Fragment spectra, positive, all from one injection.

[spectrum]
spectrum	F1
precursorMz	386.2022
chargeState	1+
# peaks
145.0495 1655 = C6H9O4+
133.0494 562 = C5H9O4+
127.0388 2136 = C6H7O3+
115.0387 1459 = C5H7O3+
109.0283 1058 = C6H5O2+
99.0440 549 = C5H7O2+
97.0281 4561 = C5H5O2+
85.0281 10000 = C4H5O2+
81.0331 534 = C5H5O+
74.0024 255
73.0281 4766 = C3H5O2+
71.9668 280
71.0489 349
69.0332 3303 = C4H5O+
Call: Ion C15H32NO10+, likely [M+NH4]+ of C15H28O10; structure open. Retention 183 s.

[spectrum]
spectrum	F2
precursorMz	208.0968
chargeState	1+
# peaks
180.1019 10000 = C10H14NO2+ (CO lost)
177.0783 2050 = C10H11NO2+•
162.0912 1523 = C10H12NO+ (CH2O2 lost)
149.0833 1609 = C9H11NO+•
136.0755 4539 = C8H10NO+ (C3H4O2 lost)
135.0676 1824 = C8H9NO+•
134.0961 2195 = C9H12N+ (C2H2O3 lost)
134.0597 4353 = C8H8NO+ (C3H6O2 lost)
121.0883 1497 = C8H11N+•
119.0489 1660 = C8H7O+ (C3H7NO2 lost)
108.0804 2494 = C7H10N+ (C4H4O3 lost)
95.0488 1549 = C6H7O+ (C5H7NO2 lost)
93.0695 1353 = C7H9+ (C4H5NO3 lost)
91.0538 4031 = C7H7+ (C4H7NO3 lost)
Call: Ion C11H14NO3+, likely [M+H]+ of C11H13NO3; structure open. Retention 192 s.

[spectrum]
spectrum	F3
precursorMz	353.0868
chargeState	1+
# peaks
207.0285 1075 = C10H7O5+ (C6H10O4 lost)
179.0340 1443 = C9H7O4+ (C7H10O5 lost)
163.0390 1006 = C9H7O3+ (C7H10O6 lost)
161.0233 2452 = C9H5O3+ (C7H12O6 lost)
139.0388 1089 = C7H7O3+
133.0282 1159 = C8H5O2+
129.0544 1333 = C6H9O3+
123.0439 5098 = C7H7O2+
111.0438 5610 = C6H7O2+
93.0332 1538 = C6H5O+
85.0282 2433 = C4H5O2+
83.0489 10000 = C5H7O+
69.0332 2314 = C4H5O+
67.0540 1523 = C5H7+
Call: Ion C16H17O9+, likely [M+H]+ of C16H16O9; structure open. Retention 194 s.
Possible structures for C16H16O9 [M+H]+ (probability): Chlorogenoquinone (Not validated), O=C(C=CC1=CC(=O)C(=O)C=C1)OC1CC(O)(C(=O)O)CC(O)C1O, p=17% | not listed, p=83%

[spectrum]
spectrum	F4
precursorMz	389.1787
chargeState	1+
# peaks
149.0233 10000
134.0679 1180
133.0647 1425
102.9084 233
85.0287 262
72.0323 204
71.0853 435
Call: Not annotated. Retention 196 s.

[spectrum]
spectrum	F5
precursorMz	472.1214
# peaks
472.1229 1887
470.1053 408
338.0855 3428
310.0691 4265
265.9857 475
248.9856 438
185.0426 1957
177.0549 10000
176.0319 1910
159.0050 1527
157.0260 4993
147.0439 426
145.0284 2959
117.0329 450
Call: No confident match or formula. Retention 196 s.

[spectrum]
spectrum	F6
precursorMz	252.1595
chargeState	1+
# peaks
149.0597 773 = C9H9O2+ (C5H13NO lost)
131.0491 1937 = C9H7O+ (C5H15NO2 lost)
123.0439 302
104.1068 2815 = C5H14NO+ (C9H8O2 lost)
103.0540 1022 = C8H7+ (C6H15NO3 lost)
102.0911 10000 = C5H12NO+ (C9H10O2 lost)
60.0806 415 = C3H10N+ (C11H12O3 lost)
59.0728 519
58.0650 611 = C3H8N+ (C11H14O3 lost)
Call: Ion C14H22NO3+, likely [M]+ of C14H22NO3; structure open. Retention 198 s.
Possible structures for C14H22NO3 [M]+ (probability): C[N+](C)(C)CCOCC=Cc1ccc(O)c(O)c1 (in silico), p=11% | not listed, p=89%

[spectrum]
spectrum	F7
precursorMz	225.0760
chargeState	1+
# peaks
179.0340 1106 = C9H7O4+ (C2H6O lost)
151.0389 4543 = C8H7O3+ (C3H6O2 lost)
133.0284 4485 = C8H5O2+ (C3H8O3 lost)
123.0439 10000 = C7H7O2+ (C4H6O3 lost)
109.0282 3472 = C6H5O2+ (C5H8O3 lost)
107.0490 2224 = C7H7O+ (C4H6O4 lost)
105.0333 3481 = C7H5O+ (C4H8O4 lost)
95.0489 8960 = C6H7O+ (C5H6O4 lost)
83.0488 1486 = C5H7O+ (C6H6O4 lost)
81.0333 3894 = C5H5O+ (C6H8O4 lost)
79.0540 1163 = C6H7+ (C5H6O5 lost)
68.9969 3486 = C3HO2+ (C8H12O3 lost)
67.0540 2491 = C5H7+ (C6H6O5 lost)
55.0177 1107 = C3H3O+ (C8H10O4 lost)
Call: Ion C11H13O5+, likely [M+H]+ of C11H12O5; structure open. Retention 199 s.

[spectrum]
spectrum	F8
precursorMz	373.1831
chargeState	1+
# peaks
373.1843 2815 = precursor
359.0381 500
341.0303 873
315.9023 436
228.9980 2024
226.9823 607
223.1848 339
203.0525 10000 = C6H12NaO6+ (C10H18O2 lost)
201.0369 9434 = C6H10NaO6+ (C10H20O2 lost)
195.1355 6182 = C10H20NaO2+ (C6H10O6 lost)
193.1199 4238 = C10H18NaO2+ (C6H12O6 lost)
177.0545 811 = C10H9O3+ (C6H21NaO5 lost)
145.0286 705 = C9H5O2+
88.1011 321
Call: Ion C16H30NaO8+, likely [M+Na]+ of C16H30O8; structure open. Class: Fatty Acyls. Retention 202 s.

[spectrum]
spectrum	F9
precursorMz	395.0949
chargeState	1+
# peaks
219.0479 10000 = C6H12NaO7+ (C10H8O3 lost)
201.1733 400
199.0366 1615 = C10H8NaO3+ (C6H12O7 lost)
177.0547 6787 = C10H9O3+
176.9260 345
145.0284 2891 = C9H5O2+
139.1532 332
105.8982 396
80.0535 346
Call: Ion C16H20NaO10+, likely [M+Na]+ of C16H20O10; structure open. Retention 203 s.
Possible structures for C16H20O10 [M+Na]+ (probability): COc1cc(C=CC(=O)OC(C(=O)O)C(O)C(O)C(O)CO)ccc1O, p=10% | COc1cc(C=CC(=O)OC(=O)C(O)C(O)C(O)C(O)CO)ccc1O, p=3% | COc1cc(C=CC(=O)OCC(O)C(O)C(O)C(O)C(=O)O)ccc1O (in silico), p=3% | not listed, p=84%

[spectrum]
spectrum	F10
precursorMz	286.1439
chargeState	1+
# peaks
175.0751 1279 = C11H11O2+ (C6H9NO lost)
145.0650 617 = C10H9O+ (C7H11NO2 lost)
143.0495 1179 = C10H7O+ (C7H13NO2 lost)
137.0597 538 = C8H9O2+ (C9H11NO lost)
131.0489 1964 = C9H7O+ (C8H13NO2 lost)
130.8585 484
121.0647 4304 = C8H9O+ (C9H11NO2 lost)
115.0542 647 = C9H7+ (C8H13NO3 lost)
107.0490 10000 = C7H7O+ (C10H13NO2 lost)
103.0539 1327 = C8H7+ (C9H13NO3 lost)
Call: Level 3: C17H19NO3 | [M+H]+ | Coclaurine or isomer | COc1cc2c(cc1O)C(Cc1ccc(O)cc1)NCC2. Class: Organoheterocyclic compounds > Isoquinolines and derivatives. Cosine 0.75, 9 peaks. Retention 222 s.

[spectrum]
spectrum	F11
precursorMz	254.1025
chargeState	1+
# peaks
208.0608 2693 = C10H10NO4+ (C2H6O lost)
190.0499 790 = C10H8NO3+ (C2H8O2 lost)
180.0657 2035 = C9H10NO3+ (C3H6O2 lost)
168.0655 813 = C8H10NO3+ (C4H6O2 lost)
164.0706 2832 = C9H10NO2+ (C3H6O3 lost)
162.0549 1707 = C9H8NO2+ (C3H8O3 lost)
152.0706 481 = C8H10NO2+ (C4H6O3 lost)
140.0341 4536 = C6H6NO3+ (C6H10O2 lost)
138.0551 1028 = C7H8NO2+ (C5H8O3 lost)
136.0757 765 = C8H10NO+ (C4H6O4 lost)
112.0390 2020 = C5H6NO2+ (C7H10O3 lost)
87.0438 10000 = C4H7O2+ (C8H9NO3 lost)
84.0442 868 = C4H6NO+ (C8H10O4 lost)
69.0332 3279 = C4H5O+ (C8H11NO4 lost)
Call: Composition C12H16NO5+; not identified further. Retention 227 s.

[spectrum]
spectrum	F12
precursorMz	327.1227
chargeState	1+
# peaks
286.0846 1486
267.1020 3289 = C17H15O3+ (C2H4O2 lost)
253.0860 3340 = C16H13O3+ (C3H6O2 lost)
249.0914 2422 = C17H13O2+ (C2H6O3 lost)
244.0734 10000 = C14H12O4+•
243.0661 1807
237.0910 2147 = C16H13O2+ (C3H6O3 lost)
235.0758 5405 = C16H11O2+ (C3H8O3 lost)
229.0499 2620 = C13H9O4+ (C6H10O lost)
226.0628 1544 = C14H10O3+•
225.0917 2883
212.0476 1945
207.0808 3870 = C15H11O+ (C4H8O4 lost)
123.0443 1409 = C7H7O2+
Call: Composition C19H19O5+; not identified further. Retention 227 s.

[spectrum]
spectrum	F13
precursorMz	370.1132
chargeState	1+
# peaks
179.0340 10000 = C9H7O4+ (C7H13NO5 lost)
161.0232 2891 = C9H5O3+
157.0502 619
151.0387 1992 = C8H7O3+
139.0387 854 = C7H7O3+
133.0284 3345 = C8H5O2+
129.0543 1307 = C6H9O3+
123.0444 699 = C7H7O2+
121.0648 846 = C8H9O+
121.0281 637 = C7H5O2+
111.0439 2500 = C6H7O2+
107.0491 2372 = C7H7O+
93.0329 948 = C6H5O+
83.0488 1050 = C5H7O+
Call: Composition C16H20NO9+; not identified further. Retention 227 s.

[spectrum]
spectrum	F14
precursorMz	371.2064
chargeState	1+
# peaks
209.1538 3979 = C13H21O2+ (C6H10O5 lost)
191.1430 10000 = C13H19O+ (C6H12O6 lost)
173.1324 2231 = C13H17+ (C6H14O7 lost)
163.1480 626 = C12H19+
153.0908 998 = C9H13O2+
149.0959 1392 = C10H13O+
135.0802 1691 = C9H11O+
133.1008 741 = C10H13+
125.0957 3047 = C8H13O+
121.1010 715 = C9H13+
111.0800 875 = C7H11O+
107.0851 844 = C8H11+
89.0593 1648
69.0331 1048 = C4H5O+
Call: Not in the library, but it fragments like icariside B5 (CC1=CC(=O)CC(C)(C)C1(O)CCC(C)OC1OC(CO)C(O)C(O)C1O) offset by -18.0106 = -H2O. Ion formula C19H31O7+. Likely change: water lost: an anhydro form, or an in-source dehydration ion of the same compound. Treat the relationship as a lead only. Retention 230 s.

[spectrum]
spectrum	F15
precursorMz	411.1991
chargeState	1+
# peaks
411.2003 9399 = precursor
376.7087 600
353.1577 3206
231.1359 8457 = C13H20NaO2+ (C6H12O6 lost)
218.1447 602
203.0526 10000 = C6H12NaO6+
173.0930 575 = C10H14NaO+
148.0472 753
147.0450 637
Call: Ion C19H32NaO8+, likely [M+Na]+ of C19H32O8; structure open. Retention 230 s.
Possible structures for C19H32O8 [M+Na]+ (probability): CC(=O)CC(O)C1=C(C)CC(OC2OC(CO)C(O)C(O)C2O)CC1(C)C (in silico), p=6% | CC(=O)CCC1=C(C)C(OC2OC(CO)C(O)C(O)C2O)C(O)CC1(C)C, p=3% | Rehmaionoside C, CC(=O)C=CC1(O)C(C)(C)CCCC1(C)OC1OC(CO)C(O)C(O)C1O, p=3% | not listed, p=88%

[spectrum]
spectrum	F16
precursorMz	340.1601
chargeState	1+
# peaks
159.0288 1136 = C6H7O5+ (C7H19NO4 lost)
148.0473 4023
147.0440 3323 = C9H7O2+ (C4H19NO7 lost)
127.0388 3550 = C6H7O3+
120.0525 599
109.0282 2849 = C6H5O2+
105.0180 3352 = C3H5O4+
99.0439 1343 = C5H7O2+
97.0282 3030 = C5H5O2+
87.0074 4937 = C3H3O3+
85.0282 10000 = C4H5O2+
81.0333 1926 = C5H5O+
69.0333 3792 = C4H5O+
61.0282 496 = C2H5O2+
Call: Ion C13H26NO9+, likely [M+NH4]+ of C13H22O9; structure open. Retention 232 s.
Possible structures for C13H22O9 [M+NH4]+ (probability): CCCCOC1OC(COC(=O)CC(=O)O)C(O)C(O)C1O (in silico), p=11% | CC(C)COC1OC(COC(=O)CC(=O)O)C(O)C(O)C1O (in silico), p=3% | not listed, p=86%

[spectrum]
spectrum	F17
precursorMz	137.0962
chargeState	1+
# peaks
109.0647 865 = C7H9O+ (C2H4 lost)
107.0854 465 = C8H11+ (CH2O lost)
95.0489 616 = C6H7O+ (C3H6 lost)
94.0410 517
91.0539 10000 = C7H7+ (C2H6O lost)
81.0695 1637 = C6H9+ (C3H4O lost)
81.0333 406 = C5H5O+ (C4H8 lost)
79.0539 1008 = C6H7+ (C3H6O lost)
67.0540 2598 = C5H7+ (C4H6O lost)
65.0383 2102 = C5H5+ (C4H8O lost)
55.0541 568 = C4H7+ (C5H6O lost)
55.0178 577 = C3H3O+ (C6H10 lost)
53.9389 667
53.0386 384
Call: Ion C9H13O+, likely [M+H]+ of C9H12O; structure open. Retention 234 s.
Possible structures for C9H12O [M+H]+ (probability): 1-Phenyl-1-propanol, CCC(O)c1ccccc1, p=10% | (Ethoxymethyl)benzene, CCOCc1ccccc1, p=6% | not listed, p=84%

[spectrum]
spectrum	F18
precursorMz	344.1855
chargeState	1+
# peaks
344.1835 1165 = precursor
299.1220 1379
267.0968 998
193.1106 682
192.1024 640 = C11H14NO2+ (C9H12O2 lost)
175.0756 6646 = C11H11O2+ (C9H15NO2 lost)
151.0753 4089 = C9H11O2+ (C11H15NO2 lost)
143.0490 3982 = C10H7O+
137.0596 10000 = C8H9O2+
123.0440 813 = C7H7O2+
89.0595 1300
Call: [M]+ of C20H26NO4: Tembetarine, COc1ccc(CC2c3cc(O)c(OC)cc3CC[N+]2(C)C)cc1O, or an isomer much like it. Class: Isoquinolines and derivatives. Retention 235 s.
Possible structures for C20H26NO4 [M]+ (probability): COc1cc(CC2c3cc(O)c(OC)cc3CC[N+]2(C)C)ccc1O, p=6% | Tembetarine, COc1ccc(CC2c3cc(O)c(OC)cc3CC[N+]2(C)C)cc1O, p=5% | COc1ccc(CC2c3cc(OC)c(O)cc3CC[N+]2(C)C)cc1O, p=4% | not listed, p=85%

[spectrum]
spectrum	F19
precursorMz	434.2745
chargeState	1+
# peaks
209.1538 10000 = C13H21O2+
191.1429 4333 = C13H19O+
173.1326 511 = C13H17+
163.1480 823 = C12H19+
153.0908 1769 = C9H13O2+
151.1115 1066 = C10H15O+
149.1320 670 = C11H17+
149.0961 6328 = C10H13O+
135.0798 546 = C9H11O+
125.0959 5601 = C8H13O+
121.1010 795 = C9H13+
107.0853 1006 = C8H11+
95.0857 710 = C7H11+
83.0489 518 = C5H7O+
Call: Ion C21H40NO8+, likely [M+NH4]+ of C21H36O8; structure open. Retention 237 s.

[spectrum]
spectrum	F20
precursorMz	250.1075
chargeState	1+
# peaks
206.0813 1094 = C11H12NO3+ (C2H4O lost)
178.0863 5713 = C10H12NO2+ (C3H4O2 lost)
162.0548 2415 = C9H8NO2+ (C4H8O2 lost)
160.0755 1831 = C10H10NO+ (C3H6O3 lost)
136.0756 1004 = C8H10NO+ (C5H6O3 lost)
135.0439 1157 = C8H7O2+ (C5H9NO2 lost)
134.0598 10000 = C8H8NO+ (C5H8O3 lost)
132.0806 1134 = C9H10N+ (C4H6O4 lost)
112.0390 900 = C5H6NO2+ (C8H10O2 lost)
107.0489 976 = C7H7O+ (C6H9NO3 lost)
106.0648 938 = C7H8N+ (C6H8O4 lost)
91.0540 1083 = C7H7+ (C6H9NO4 lost)
79.0539 1099 = C6H7+ (C7H9NO4 lost)
71.0488 3477 = C4H7O+ (C9H9NO3 lost)
Call: Composition C13H16NO4+; not identified further. Retention 244 s.

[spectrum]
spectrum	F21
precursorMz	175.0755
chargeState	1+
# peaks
175.0755 1475 = precursor
160.0519 2827 = C10H8O2+•
157.0647 1426 = C11H9O+ (H2O lost)
147.0802 865 = C10H11O+ (CO lost)
145.0647 627 = C10H9O+ (CH2O lost)
129.0697 10000 = C10H9+ (CH2O2 lost)
128.0619 3330 = C10H8+•
119.0854 2048 = C9H11+ (C2O2 lost)
119.0491 803 = C8H7O+ (C3H4O lost)
117.0699 563 = C9H9+ (C2H2O2 lost)
105.0696 4045 = C8H9+ (C3H2O2 lost)
91.0540 1919 = C7H7+ (C4H4O2 lost)
55.0177 1041 = C3H3O+ (C8H8O lost)
53.9389 640
Call: Composition C11H11O2+; not identified further. Retention 244 s.

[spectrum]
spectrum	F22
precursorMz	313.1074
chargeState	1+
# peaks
277.0876 377
249.0924 323
175.0754 10000 = C11H11O2+ (C7H6O3 lost)
160.0517 1334 = C10H8O2+•
157.0647 1470 = C11H9O+ (C7H8O4 lost)
147.0803 1294 = C10H11O+ (C8H6O4 lost)
147.0440 355
139.0389 2220 = C7H7O3+ (C11H10O2 lost)
137.0595 927 = C8H9O2+ (C10H8O3 lost)
137.0230 660 = C7H5O3+ (C11H12O2 lost)
129.0697 2406 = C10H9+ (C8H8O5 lost)
123.0438 4443 = C7H7O2+ (C11H10O3 lost)
111.0437 2532 = C6H7O2+
105.0697 938 = C8H9+
Call: Tentative composition C18H17O5+. Retention 244 s.

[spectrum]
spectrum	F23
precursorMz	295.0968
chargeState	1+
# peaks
295.0974 2250 = precursor
249.0918 1128
231.0807 1497 = C17H11O+ (CH2O2 + H2O lost)
221.0959 499 = C16H13O+ (C2H2O3 lost)
203.0852 1805 = C16H11+ (C2H4O4 lost)
186.0675 2478 = C12H10O2+•
185.0597 10000 = C12H9O2+ (C6H6O2 lost)
173.0598 719 = C11H9O2+ (C7H6O2 lost)
157.0646 7822 = C11H9O+ (C7H6O3 lost)
147.0442 594 = C9H7O2+ (C9H8O2 lost)
135.0440 1147 = C8H7O2+ (C10H8O2 lost)
129.0696 2374 = C10H9+ (C8H6O4 lost)
123.0441 829 = C7H7O2+ (C11H8O2 lost)
107.0486 1449 = C7H7O+ (C11H8O3 lost)
Call: Composition C18H15O4+; not identified further. Retention 244 s.

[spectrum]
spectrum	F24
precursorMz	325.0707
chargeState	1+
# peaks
164.0454 566
163.0391 6187 = C9H7O3+ (C9H6O3 lost)
147.0443 1464 = C9H7O2+ (C9H6O4 lost)
145.0287 1310 = C9H5O2+ (C9H8O4 lost)
135.0443 4207 = C8H7O2+ (C10H6O4 lost)
121.1010 749
119.0490 1293 = C8H7O+
117.0336 1115 = C8H5O+
107.0491 10000 = C7H7O+
95.0493 995 = C6H7O+
85.0280 1711 = C4H5O2+
79.0541 3625 = C6H7+
69.0698 885
67.0541 545
Call: Composition C18H13O6+; not identified further. Retention 252 s.

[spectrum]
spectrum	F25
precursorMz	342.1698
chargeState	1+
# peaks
297.1123 2788 = C18H17O4+ (C2H7N lost)
282.0866 309
265.1180 301
265.0857 10000 = C17H13O3+ (C3H11NO lost)
265.0524 264
250.0619 356
237.0910 1200 = C16H13O2+ (C4H11NO2 lost)
233.0597 1044
132.1274 220
Call: Composition C20H24NO4+; not identified further. Class: Aporphines. Retention 254 s.

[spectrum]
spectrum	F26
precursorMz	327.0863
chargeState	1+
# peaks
191.0855 1205 = C15H11+ (C3H4O6 lost)
163.0389 7744 = C9H7O3+ (C9H8O3 lost)
160.0516 1080 = C10H8O2+•
148.0517 10000 = C9H8O2+•
147.0439 8105 = C9H7O2+ (C9H8O4 lost)
145.0281 1575 = C9H5O2+ (C9H10O4 lost)
136.0517 4414 = C8H8O2+•
135.0438 7222 = C8H7O2+ (C10H8O4 lost)
133.0282 4346 = C8H5O2+ (C10H10O4 lost)
130.0410 1615 = C9H6O+•
123.0438 5322 = C7H7O2+
119.0489 1796 = C8H7O+
117.0333 1096 = C8H5O+
107.0488 1146 = C7H7O+
Call: Ion C18H15O6+, likely [M+H]+ of C18H14O6; structure open. Retention 255 s.

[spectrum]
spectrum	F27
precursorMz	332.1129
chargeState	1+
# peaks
329.0684 449
304.2600 491
299.2641 439
196.9400 478
181.0861 10000 = C10H13O3+ (C7H5NO3 lost)
153.0544 3320 = C8H9O3+ (C9H9NO3 lost)
152.0465 2969 = C8H8O3+•
137.0233 7705 = C7H5O3+ (C10H13NO3 lost)
135.0441 1246 = C8H7O2+ (C9H11NO4 lost)
Call: Tentative composition C17H18NO6+. Retention 257 s.

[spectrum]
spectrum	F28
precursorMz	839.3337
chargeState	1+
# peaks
645.2565 3303 = C39H37N2O7+ (C2H14N2O8 lost)
480.1774 10000
450.1667 3479
357.1453 6616
339.1338 1816 = C19H19N2O4+
329.1137 2100
289.1192 2242
285.0875 2534
243.1133 1434
217.1339 6099 = C13H17N2O+
166.0863 7603 = C9H12NO2+
138.0913 2878 = C8H12NO+
136.0758 2040 = C8H10NO+
122.0598 3691 = C7H8NO+
Call: Ion C41H51N4O15+, likely [M+H]+ of C41H50N4O15; structure open. Class: Tetrapyrroles and derivatives. Retention 258 s.
Possible structures for C41H50N4O15 [M+H]+ (probability): Ep-PxB-2, COC(=O)C1C(=O)c2c([nH]c(Cc3[nH]c(C=O)c(C)c3CCOC3OC(CO)C(O)C(O)C3O)c2C)C1c1[nH]c(C=C2NC(=O)C(C(O)CO)=C2C)c(C)c1CCC(=O)O, p=11% | not listed, p=89%

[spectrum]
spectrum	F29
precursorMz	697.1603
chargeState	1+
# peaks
449.1076 1404 = C21H21O11+
431.0970 1990 = C21H19O10+
413.0863 1593 = C21H17O9+
395.0749 435 = C21H15O8+
383.0762 796 = C20H15O8+
367.0797 341
353.0644 1486 = C19H13O7+
329.1109 302
329.0651 10000 = C17H13O7+
311.0547 939 = C17H11O6+
299.0534 784 = C16H11O6+
287.0552 889 = C15H11O6+
147.0435 276
127.0390 330
Call: Ion C30H33O19+, likely [M+H]+ of C30H32O19; structure open. Class: Flavonoids. Retention 258 s.
Possible structures for C30H32O19 [M+H]+ (probability): O=C(O)CC(=O)OCC1OC(OC2C(c3c(O)cc(O)c4c(=O)cc(-c5ccc(O)c(O)c5)oc34)OC(CO)C(O)C2O)C(O)C(O)C1O (in silico), p=15% | not listed, p=85%

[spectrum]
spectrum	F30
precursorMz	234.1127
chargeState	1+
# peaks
176.0468 10000 = C10H8O3+•
171.0804 765 = C12H11O+ (CH5NO2 lost)
164.0466 1064 = C9H8O3+•
163.0388 1533 = C9H7O3+ (C4H9N lost)
159.0801 2212 = C11H11O+ (C2H5NO2 lost)
143.0856 803 = C11H11+ (C2H5NO3 lost)
131.0852 1042 = C10H11+ (C3H5NO3 lost)
128.0617 905
107.0491 680 = C7H7O+ (C6H9NO2 lost)
105.0331 583 = C7H5O+ (C6H11NO2 lost)
79.0539 670 = C6H7+ (C7H9NO3 lost)
70.0648 713 = C4H8N+ (C9H8O3 lost)
67.0538 828 = C5H7+ (C8H9NO3 lost)
56.0492 816 = C3H6N+ (C10H10O3 lost)
Call: Tentative composition C13H16NO3+. Retention 260 s.

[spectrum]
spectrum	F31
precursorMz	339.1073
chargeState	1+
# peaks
177.0548 293
147.0439 10000 = C9H7O2+ (C7H12O6 lost)
119.0489 2025 = C8H7O+
91.0540 1199 = C7H7+
Call: Composition C16H19O8+; not identified further. Retention 260 s.

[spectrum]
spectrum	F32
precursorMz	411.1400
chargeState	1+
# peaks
325.1395 209
307.1296 790
289.1190 383
191.0815 10000 = C10H11N2O2+
175.0865 1182 = C10H11N2O+
117.0544 312
99.0438 767 = C5H7O2+
81.0332 2014 = C5H5O+
71.0489 427 = C4H7O+
69.0332 459 = C4H5O+
Call: Ion C18H23N2O9+, likely [M+H]+ of C18H22N2O9; structure open. Class: Diazanaphthalenes. Retention 270 s.
Possible structures for C18H22N2O9 [M+H]+ (probability): Cc1cc2[nH]c(=O)c(=O)n(CC(O)C(O)C(O)COC(=O)CC(=O)O)c2cc1C (in silico), p=19% | not listed, p=81%

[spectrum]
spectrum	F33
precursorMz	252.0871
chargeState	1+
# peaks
188.0707 802 = C11H10NO2+ (CH2O2 + H2O lost)
178.0863 3933 = C10H12NO2+ (C2H2O3 lost)
162.0548 2788 = C9H8NO2+ (C3H6O3 lost)
160.0755 2852 = C10H10NO+ (C2H4O4 lost)
135.0439 3633 = C8H7O2+ (C4H7NO3 lost)
134.0598 10000 = C8H8NO+ (C4H6O4 lost)
132.0806 922 = C9H10N+ (C3H4O5 lost)
120.0805 3171 = C8H10N+ (C4H4O5 lost)
112.0390 2487 = C5H6NO2+ (C7H8O3 lost)
107.0488 2864 = C7H7O+ (C5H7NO4 lost)
106.0648 937 = C7H8N+ (C5H6O5 lost)
93.0332 1608 = C6H5O+ (C6H9NO4 lost)
79.0539 4131 = C6H7+ (C6H7NO5 lost)
65.0383 972 = C5H5+ (C7H9NO5 lost)
Call: Ion C12H14NO5+, likely [M+H]+ of C12H13NO5; structure open. Retention 273 s.

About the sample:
Species: Piper
MS platform: Orbitrap ID-X
Preparation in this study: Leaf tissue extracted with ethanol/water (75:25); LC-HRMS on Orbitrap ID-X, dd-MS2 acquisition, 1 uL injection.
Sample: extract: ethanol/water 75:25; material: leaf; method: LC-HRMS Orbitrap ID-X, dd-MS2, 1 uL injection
Study: Piper Plants LC-HRMS Screening
